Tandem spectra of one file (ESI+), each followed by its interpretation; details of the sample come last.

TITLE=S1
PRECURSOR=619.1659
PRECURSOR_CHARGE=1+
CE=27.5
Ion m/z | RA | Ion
69.034 | 12 | C4H5O+
81.034 | 16 | C5H5O+
85.029 | 18 | C4H5O2+
127.039 | 15 | C6H7O3+
129.070 | 12 | C10H9+
135.044 | 100 | C8H7O2+
149.024 | 75 | C8H5O3+
187.076 | 11 | C12H11O2+
201.055 | 21 | C12H9O3+
231.066 | 18 | C13H11O4+
323.091 | 15 | C19H15O5+
335.091 | 18 | C20H15O5+
353.102 | 57 | C20H17O6+
371.113 | 31 | C20H19O7+
Annotation: C29H31O15+; most likely C29H30O15 as [M+H]+. No structure assigned. Class: Lignan glycosides. (p = 0.97).

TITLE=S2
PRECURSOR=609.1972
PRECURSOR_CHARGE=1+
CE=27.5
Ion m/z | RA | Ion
55.055 | 11 | C4H7+
81.034 | 15 | C5H5O+
83.050 | 67 | C5H7O+
111.045 | 26 | C6H7O2+
129.070 | 10 | C10H9+
131.049 | 15 | C9H7O+
137.060 | 100 | C8H9O2+
151.039 | 11 | C8H7O3+
161.060 | 10 | C10H9O2+
175.076 | 21 | C11H11O2+
189.091 | 10 | C12H13O2+
543.166 | 22 | C31H27O9+ (loss of CH6O3)
561.176 | 13 | C31H29O10+ (loss of CH4O2)
609.198 | 45 | C32H33O12+ precursor
Annotation: Best ion formula, uncertain: C32H33O12+. (p = 0.76).

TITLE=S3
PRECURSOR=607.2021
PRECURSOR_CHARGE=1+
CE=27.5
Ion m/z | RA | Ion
69.034 | 14 | C4H5O+
81.034 | 12 | C5H5O+
85.029 | 25 | C4H5O2+
87.008 | 12 | C3H3O3+
97.029 | 20 | C5H5O2+
127.039 | 19 | C6H7O3+
137.060 | 100 | C8H9O2+
145.029 | 10 | C9H5O2+
175.076 | 66 | C11H11O2+
177.055 | 22 | C10H9O3+
187.075 | 32 | C12H11O2+
205.086 | 13 | C12H13O3+
323.128 | 14 | C20H19O4+
341.138 | 18 | 
Annotation: C29H35O14+; most likely C29H34O14 as [M+H]+. No structure assigned. Class: Lignan glycosides. (p = 0.92).
Chance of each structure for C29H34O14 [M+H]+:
COc1cc(C2OCC3C(c4ccc(OC5OC(COC(=O)CC(=O)O)C(O)C(O)C5O)c(OC)c4)OCC23)ccc1O (in silico) 0.15
other 0.85

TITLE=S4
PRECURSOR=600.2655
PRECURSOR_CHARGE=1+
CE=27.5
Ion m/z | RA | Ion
129.070 | 5 | C10H9+
131.086 | 6 | C10H11+
144.057 | 3 | 
145.065 | 3 | 
159.081 | 11 | C11H11O+
161.096 | 3 | 
187.076 | 8 | C12H11O2+
189.091 | 4 | C12H13O2+
204.078 | 5 | 
219.101 | 2 | 
231.102 | 3 | 
249.112 | 100 | C14H17O4+
267.124 | 3 | 
420.252 | 3 | 
Annotation: C28H42NO13+; most likely C28H38O13 as [M+NH4]+. No structure assigned. Class: Lignan glycosides. (p = 1.00).
Chance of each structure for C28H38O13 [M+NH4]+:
Lyoniresinol 9'-glucoside, COc1cc(C2c3c(cc(OC)c(O)c3OC)CC(CO)C2COC2OC(CO)C(O)C(O)C2O)cc(OC)c1O 0.26
Lyoniresinol 9-glucoside, COc1cc(C2c3c(cc(OC)c(O)c3OC)CC(COC3OC(CO)C(O)C(O)C3O)C2CO)cc(OC)c1O 0.07
other 0.67

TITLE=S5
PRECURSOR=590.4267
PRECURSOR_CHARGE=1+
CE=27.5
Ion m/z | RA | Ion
55.055 | 70 | C4H7+
67.055 | 65 | C5H7+
69.071 | 47 | C5H9+
79.055 | 20 | C6H7+
81.071 | 25 | C6H9+
83.086 | 42 | C6H11+
97.102 | 49 | C7H13+
109.102 | 48 | C8H13+
125.096 | 26 | C8H13O+
199.133 | 23 | C11H19O3+
229.144 | 57 | C12H21O4+
301.165 | 19 | C15H25O6+
311.258 | 100 | C19H35O3+
465.358 | 23 | C28H49O5+
Annotation: C31H60NO9+; most likely C31H56O9 as [M+NH4]+. No structure assigned. Class: Glycerolipids. (p = 0.96).

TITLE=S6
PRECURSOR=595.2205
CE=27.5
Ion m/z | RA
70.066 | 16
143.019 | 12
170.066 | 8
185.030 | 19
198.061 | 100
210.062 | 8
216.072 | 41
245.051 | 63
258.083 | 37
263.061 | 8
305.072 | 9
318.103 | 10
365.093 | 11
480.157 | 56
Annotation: No annotation.

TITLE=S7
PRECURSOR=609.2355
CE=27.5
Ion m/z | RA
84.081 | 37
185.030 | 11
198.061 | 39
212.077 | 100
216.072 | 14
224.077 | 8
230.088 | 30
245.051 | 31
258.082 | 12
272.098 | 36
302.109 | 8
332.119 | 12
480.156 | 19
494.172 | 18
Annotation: No annotation.

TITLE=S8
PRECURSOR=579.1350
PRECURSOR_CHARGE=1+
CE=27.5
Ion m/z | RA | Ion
69.034 | 3 | 
81.034 | 3 | 
85.029 | 5 | C4H5O2+
109.029 | 3 | 
127.039 | 4 | C6H7O3+
285.040 | 5 | C15H9O6+
315.050 | 3 | 
316.058 | 26 | C16H12O7+•
329.066 | 3 | 
331.081 | 100 | C17H15O7+
Annotation: C26H27O15+; most likely C26H26O15 as [M+H]+. No structure assigned. Class: Flavonoids. (p = 0.98).
Chance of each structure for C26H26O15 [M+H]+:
COc1cc(O)c2c(=O)c(OC3OC(COC(=O)CC(=O)O)C(O)C(O)C3O)c(-c3ccc(O)c(OC)c3)oc2c1 (in silico) 0.12
other 0.88

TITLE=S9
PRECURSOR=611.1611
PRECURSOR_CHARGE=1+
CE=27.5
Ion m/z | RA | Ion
85.029 | 12 | C4H5O2+
287.055 | 15 | C15H11O6+
299.055 | 80 | C16H11O6+
300.063 | 12 | C16H12O6+•
311.056 | 11 | C17H11O6+
325.071 | 21 | C18H13O6+
329.066 | 100 | C17H13O7+
339.086 | 12 | C19H15O6+
353.066 | 41 | C19H13O7+
383.077 | 24 | C20H15O8+
395.077 | 17 | 
413.087 | 20 | C21H17O9+
431.098 | 35 | C21H19O10+
449.109 | 51 | C21H21O11+
Annotation: The ion is C27H31O16+. Class: Flavonoids. (p = 1.00).

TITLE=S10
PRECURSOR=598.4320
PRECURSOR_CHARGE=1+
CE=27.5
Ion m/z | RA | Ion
55.055 | 27 | C4H7+
67.055 | 71 | C5H7+
79.055 | 47 | C6H7+
81.034 | 77 | C5H5O+
81.071 | 67 | C6H9+
91.055 | 34 | C7H7+
93.071 | 54 | C7H9+
95.086 | 46 | C7H11+
105.070 | 31 | C8H9+
193.122 | 26 | C12H17O2+
267.160 | 100 | C15H23O4+
335.258 | 71 | C21H35O3+
527.372 | 56 | 
545.385 | 33 | C33H53O6+ (loss of 2 H2O + NH3)
Annotation: C33H60NO8+; most likely C33H56O8 as [M+NH4]+. No structure assigned. (p = 0.93).

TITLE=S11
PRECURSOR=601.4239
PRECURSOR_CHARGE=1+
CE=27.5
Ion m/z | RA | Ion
81.071 | 17 | C6H9+
91.055 | 19 | C7H7+
93.071 | 29 | C7H9+
105.070 | 36 | C8H9+
107.086 | 18 | C8H11+
119.086 | 36 | C9H11+
121.102 | 17 | C9H13+
133.101 | 20 | C10H13+
145.101 | 27 | C11H13+
147.080 | 21 | C10H11O+
157.101 | 19 | C12H13+
165.091 | 44 | C10H13O2+
221.154 | 100 | C14H21O2+
601.424 | 38 | C40H57O4+ precursor
Annotation: The ion is C40H57O4+. Class: Prenol lipids. (p = 1.00).

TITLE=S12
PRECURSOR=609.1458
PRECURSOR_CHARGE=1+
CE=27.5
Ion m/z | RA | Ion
69.034 | 4 | 
81.034 | 3 | 
85.029 | 6 | C4H5O2+
87.008 | 2 | 
109.029 | 3 | 
127.039 | 5 | C6H7O3+
183.029 | 3 | 
287.056 | 3 | 
315.050 | 11 | C16H11O7+
317.066 | 3 | 
345.061 | 9 | C17H13O8+
346.069 | 9 | 
359.077 | 3 | 
361.092 | 100 | C18H17O8+
Annotation: C27H29O16+; most likely C27H28O16 as [M+H]+. No structure assigned. Class: Flavonoids. (p = 0.97).

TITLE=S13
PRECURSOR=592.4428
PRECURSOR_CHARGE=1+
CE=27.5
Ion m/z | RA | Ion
55.055 | 28 | C4H7+
57.071 | 44 | C4H9+
67.055 | 53 | C5H7+
71.086 | 26 | C5H11+
79.055 | 17 | C6H7+
81.071 | 28 | C6H9+
95.086 | 26 | C7H11+
97.102 | 23 | C7H13+
109.102 | 46 | C8H13+
125.096 | 22 | C8H13O+
199.133 | 16 | C11H19O3+
229.144 | 41 | C12H21O4+
313.274 | 100 | C19H37O3+
467.375 | 18 | C28H51O5+
Annotation: C31H62NO9+; most likely C31H58O9 as [M+NH4]+. No structure assigned. (p = 0.96).

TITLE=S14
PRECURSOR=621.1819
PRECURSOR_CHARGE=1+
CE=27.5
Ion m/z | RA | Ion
81.034 | 51 | C5H5O+
85.029 | 22 | C4H5O2+
127.039 | 16 | C6H7O3+
135.044 | 28 | C8H7O2+
137.060 | 44 | C8H9O2+
151.039 | 100 | C8H7O3+
157.065 | 18 | C11H9O+
187.076 | 15 | C12H11O2+
203.070 | 14 | C12H11O3+
205.086 | 29 | C12H13O3+
249.076 | 14 | C13H13O5+
337.108 | 18 | C20H17O5+
355.118 | 46 | C20H19O6+
373.128 | 21 | C20H21O7+
Annotation: C29H33O15+; most likely C29H32O15 as [M+H]+. No structure assigned. (p = 0.97).

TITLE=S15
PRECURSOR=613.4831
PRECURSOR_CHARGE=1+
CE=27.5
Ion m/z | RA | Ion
67.055 | 44 | C5H7+
69.071 | 16 | C5H9+
79.055 | 22 | C6H7+
81.071 | 43 | C6H9+
91.055 | 17 | C7H7+
93.071 | 28 | C7H9+
95.086 | 35 | C7H11+
105.070 | 19 | C8H9+
107.086 | 19 | C8H11+
109.102 | 17 | C8H13+
119.086 | 18 | C9H11+
121.101 | 17 | C9H13+
133.101 | 15 | C10H13+
613.483 | 100 | C39H65O5+ precursor
Annotation: C39H65O5+; most likely C39H64O5 as [M+H]+. No structure assigned. Class: Glycerolipids. (p = 0.98).

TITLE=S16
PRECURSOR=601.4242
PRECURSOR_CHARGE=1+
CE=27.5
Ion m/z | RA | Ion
91.055 | 21 | C7H7+
93.071 | 29 | C7H9+
95.086 | 18 | C7H11+
105.070 | 31 | C8H9+
107.086 | 19 | C8H11+
119.086 | 35 | C9H11+
121.101 | 19 | C9H13+
133.101 | 18 | C10H13+
145.101 | 29 | C11H13+
147.081 | 22 | C10H11O+
165.091 | 44 | C10H13O2+
203.144 | 18 | C14H19O+
221.154 | 100 | C14H21O2+
601.424 | 39 | C40H57O4+ precursor
Annotation: The ion is C40H57O4+. Class: Prenol lipids. (p = 1.00).

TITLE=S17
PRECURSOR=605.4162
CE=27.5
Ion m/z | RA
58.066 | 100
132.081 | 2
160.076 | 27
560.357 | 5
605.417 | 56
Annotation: Unassigned.

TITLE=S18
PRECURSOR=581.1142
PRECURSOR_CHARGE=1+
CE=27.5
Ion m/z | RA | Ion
151.039 | 2 | 
167.070 | 4 | 
169.013 | 12 | C7H5O5+
290.042 | 3 | 
301.034 | 3 | 
318.037 | 12 | C15H10O8+•
333.060 | 100 | C16H13O8+
581.114 | 11 | C25H25O16+ precursor
Annotation: C25H25O16+; most likely C25H24O16 as [M+H]+. No structure assigned. Class: Flavonoids. (p = 0.97).

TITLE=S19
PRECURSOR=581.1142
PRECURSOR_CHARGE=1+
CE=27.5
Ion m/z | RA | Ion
151.039 | 2 | 
167.070 | 4 | 
169.013 | 12 | C7H5O5+
290.042 | 3 | 
301.034 | 3 | 
318.037 | 12 | C15H10O8+•
333.060 | 100 | C16H13O8+
581.114 | 11 | C25H25O16+ precursor
Annotation: C25H25O16+; most likely C25H24O16 as [M+H]+. No structure assigned. Class: Flavonoids. (p = 0.97).

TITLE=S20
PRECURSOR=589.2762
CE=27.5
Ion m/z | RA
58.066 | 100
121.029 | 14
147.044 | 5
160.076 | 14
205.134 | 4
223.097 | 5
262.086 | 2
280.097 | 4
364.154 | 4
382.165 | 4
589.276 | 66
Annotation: No confident match or formula.

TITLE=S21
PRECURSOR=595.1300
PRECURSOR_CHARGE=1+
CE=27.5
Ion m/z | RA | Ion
69.034 | 4 | 
81.034 | 3 | 
85.029 | 7 | C4H5O2+
97.029 | 2 | 
109.029 | 3 | 
127.039 | 5 | C6H7O3+
183.029 | 7 | C8H7O5+
301.035 | 4 | 
315.051 | 3 | 
332.053 | 14 | C16H12O8+•
345.060 | 3 | 
347.076 | 100 | C17H15O8+
Annotation: C26H27O16+; most likely C26H26O16 as [M+H]+. No structure assigned. Class: Flavonoids. (p = 0.97).

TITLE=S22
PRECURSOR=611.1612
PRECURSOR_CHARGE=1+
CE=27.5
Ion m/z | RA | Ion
287.055 | 67 | C15H11O6+
299.055 | 100 | C16H11O6+
300.063 | 14 | 
311.056 | 16 | C17H11O6+
325.071 | 22 | C18H13O6+
329.066 | 88 | C17H13O7+
339.086 | 17 | C19H15O6+
353.066 | 38 | C19H13O7+
383.076 | 16 | C20H15O8+
395.076 | 17 | 
413.087 | 20 | C21H17O9+
431.098 | 27 | C21H19O10+
449.108 | 38 | C21H21O11+
593.151 | 14 | C27H29O15+ (loss of H2O)
Annotation: The ion is C27H31O16+. (p = 1.00).

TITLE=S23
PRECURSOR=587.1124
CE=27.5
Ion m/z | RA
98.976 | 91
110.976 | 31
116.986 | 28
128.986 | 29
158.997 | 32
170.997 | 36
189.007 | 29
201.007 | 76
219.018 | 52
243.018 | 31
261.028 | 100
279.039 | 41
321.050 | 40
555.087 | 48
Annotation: No confident match or formula.

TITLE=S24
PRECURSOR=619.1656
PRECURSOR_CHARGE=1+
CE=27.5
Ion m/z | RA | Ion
69.034 | 12 | C4H5O+
81.034 | 16 | C5H5O+
85.029 | 22 | C4H5O2+
87.008 | 11 | C3H3O3+
97.029 | 14 | C5H5O2+
127.039 | 19 | C6H7O3+
135.044 | 100 | C8H7O2+
151.039 | 36 | C8H7O3+
173.060 | 26 | C11H9O2+
185.060 | 51 | C12H9O2+
203.070 | 28 | C12H11O3+
233.081 | 21 | C13H13O4+
335.092 | 15 | C20H15O5+
353.102 | 21 | C20H17O6+
Annotation: C29H31O15+; most likely C29H30O15 as [M+H]+. No structure assigned. Class: Lignan glycosides. (p = 0.92).

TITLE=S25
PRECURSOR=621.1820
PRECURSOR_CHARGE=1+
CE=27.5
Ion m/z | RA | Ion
70.066 | 17 | 
81.034 | 25 | C5H5O+
85.029 | 21 | C4H5O2+
116.071 | 28 | 
127.039 | 17 | C6H7O3+
135.044 | 33 | C8H7O2+
137.060 | 82 | C8H9O2+
149.024 | 100 | C8H5O3+
151.039 | 16 | C8H7O3+
201.055 | 44 | C12H9O3+
325.108 | 17 | C19H17O5+
337.107 | 23 | C20H17O5+
355.118 | 56 | C20H19O6+
373.129 | 33 | C20H21O7+
Annotation: Level 4: C29H32O15 | [M+H]+.

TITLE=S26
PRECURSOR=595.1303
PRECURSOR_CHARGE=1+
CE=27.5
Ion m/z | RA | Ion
85.029 | 3 | 
127.039 | 2 | 
183.029 | 5 | C8H7O5+
273.040 | 2 | 
287.055 | 11 | C15H11O6+
289.035 | 3 | 
301.035 | 7 | C15H9O7+
315.050 | 3 | 
332.053 | 24 | C16H12O8+•
347.076 | 100 | C17H15O8+
595.129 | 2 | C26H27O16+ precursor
Annotation: C26H27O16+; most likely C26H26O16 as [M+H]+. No structure assigned. Class: Flavonoids. (p = 0.96).

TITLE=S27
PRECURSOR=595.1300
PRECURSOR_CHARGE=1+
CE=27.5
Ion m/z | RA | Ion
69.034 | 3 | 
81.034 | 2 | 
85.029 | 4 | 
109.029 | 2 | 
127.039 | 5 | C6H7O3+
165.055 | 3 | 
169.013 | 4 | C7H5O5+
287.055 | 4 | 
303.050 | 6 | C15H11O7+
315.050 | 3 | 
331.045 | 17 | C16H11O8+
332.053 | 3 | 
347.076 | 100 | C17H15O8+
595.130 | 2 | C26H27O16+ precursor
Annotation: C26H27O16+; most likely C26H26O16 as [M+H]+. No structure assigned. Class: Flavonoids. (p = 0.95).

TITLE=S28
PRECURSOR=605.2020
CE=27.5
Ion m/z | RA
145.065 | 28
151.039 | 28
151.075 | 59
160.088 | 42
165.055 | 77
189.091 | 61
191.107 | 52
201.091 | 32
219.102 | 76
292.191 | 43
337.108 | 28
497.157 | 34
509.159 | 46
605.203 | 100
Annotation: Not annotated.

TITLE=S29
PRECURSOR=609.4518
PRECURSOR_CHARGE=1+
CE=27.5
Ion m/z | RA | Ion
67.055 | 19 | C5H7+
79.055 | 15 | C6H7+
81.071 | 23 | C6H9+
91.055 | 14 | C7H7+
93.071 | 14 | C7H9+
95.086 | 19 | C7H11+
105.070 | 14 | C8H9+
119.086 | 13 | C9H11+
129.070 | 10 | C10H9+
131.086 | 12 | C10H11+
143.086 | 10 | C11H11+
145.101 | 11 | C11H13+
591.442 | 11 | C39H59O4+ (loss of H2O)
609.452 | 100 | C39H61O5+ precursor
Annotation: The ion is C39H61O5+. (p = 0.95).

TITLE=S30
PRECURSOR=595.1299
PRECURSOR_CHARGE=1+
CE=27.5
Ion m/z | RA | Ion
69.034 | 6 | C4H5O+
81.034 | 5 | C5H5O+
85.029 | 5 | C4H5O2+
87.008 | 3 | 
97.029 | 5 | C5H5O2+
109.029 | 3 | 
127.039 | 4 | C6H7O3+
183.029 | 4 | C8H7O5+
287.055 | 5 | C15H11O6+
289.035 | 2 | 
301.035 | 7 | C15H9O7+
315.050 | 3 | 
332.053 | 22 | C16H12O8+•
347.076 | 100 | C17H15O8+
Annotation: C26H27O16+; most likely C26H26O16 as [M+H]+. No structure assigned. Class: Flavonoids. (p = 0.97).

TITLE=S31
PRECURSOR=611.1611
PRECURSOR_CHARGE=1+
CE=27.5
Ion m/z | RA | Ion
165.018 | 11 | C8H5O4+
299.055 | 100 | C16H11O6+
300.063 | 12 | C16H12O6+•
311.055 | 12 | C17H11O6+
325.070 | 21 | C18H13O6+
329.066 | 88 | C17H13O7+
339.087 | 18 | C19H15O6+
353.066 | 41 | C19H13O7+
365.066 | 11 | 
383.076 | 30 | C20H15O8+
395.076 | 20 | 
413.087 | 24 | C21H17O9+
431.098 | 41 | C21H19O10+
449.108 | 30 | C21H21O11+
Annotation: The ion is C27H31O16+. Class: Flavonoids. (p = 1.00).

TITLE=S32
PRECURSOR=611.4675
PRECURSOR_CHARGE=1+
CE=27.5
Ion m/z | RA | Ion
67.055 | 41 | C5H7+
79.055 | 30 | C6H7+
81.071 | 35 | C6H9+
91.055 | 25 | C7H7+
93.071 | 33 | C7H9+
95.086 | 24 | C7H11+
105.070 | 27 | C8H9+
119.086 | 25 | C9H11+
131.086 | 18 | C10H11+
133.101 | 20 | C10H13+
159.117 | 17 | C12H15+
259.206 | 20 | C18H27O+
335.258 | 19 | C21H35O3+
611.468 | 100 | C39H63O5+ precursor
Annotation: The ion is C39H63O5+. (p = 0.99).

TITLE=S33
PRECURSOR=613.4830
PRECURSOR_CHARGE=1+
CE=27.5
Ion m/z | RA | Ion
67.055 | 43 | C5H7+
79.055 | 25 | C6H7+
81.071 | 47 | C6H9+
91.055 | 20 | C7H7+
93.071 | 30 | C7H9+
95.086 | 39 | C7H11+
105.070 | 23 | C8H9+
107.086 | 19 | C8H11+
109.102 | 19 | C8H13+
119.086 | 20 | C9H11+
121.102 | 16 | C9H13+
131.086 | 16 | C10H11+
133.101 | 16 | C10H13+
613.483 | 100 | C39H65O5+ precursor
Annotation: C39H65O5+; most likely C39H64O5 as [M+H]+. No structure assigned. Class: Glycerolipids. (p = 0.98).

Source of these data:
Study organism: Zanthoxylum armatum
Instrument: Q Exactive
Title: Reference metabolome of Zanthoxylum armatum, several tissues, redundant spectra removed
